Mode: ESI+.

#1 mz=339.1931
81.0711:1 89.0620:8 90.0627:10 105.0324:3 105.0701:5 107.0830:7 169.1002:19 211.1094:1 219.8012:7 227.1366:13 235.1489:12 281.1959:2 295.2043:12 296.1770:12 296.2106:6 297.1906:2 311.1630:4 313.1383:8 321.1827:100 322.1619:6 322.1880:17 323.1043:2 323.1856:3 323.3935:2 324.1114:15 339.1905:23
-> Ion C20H28NaO3+, likely [M+Na]+ of C20H28O3; structure open. Class: Prenol lipids. Eluted at 8.4 min.
Annotated peaks: 105.0701: C8H9+ | 235.1489: C18H19+ | 295.2043: C19H28NaO+ loss of CO2 | 321.1827: C20H26NaO2+ loss of H2O | 339.1905: C20H28NaO3+ (precursor)
Structure candidates for C20H28O3 [M+Na]+, most likely first: CC(C)(O)c1ccc2c(c1)CCC1C(C)(C(=O)O)CCCC21C: 7% | CC(C)c1ccc2c(c1)C(O)CC1C(C)(C(=O)O)CCCC21C: 4% | something else: 89%

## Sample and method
Organism: Tolypocladium inflatum
Instrument: 6545 Q-TOF LC/MS
Preparation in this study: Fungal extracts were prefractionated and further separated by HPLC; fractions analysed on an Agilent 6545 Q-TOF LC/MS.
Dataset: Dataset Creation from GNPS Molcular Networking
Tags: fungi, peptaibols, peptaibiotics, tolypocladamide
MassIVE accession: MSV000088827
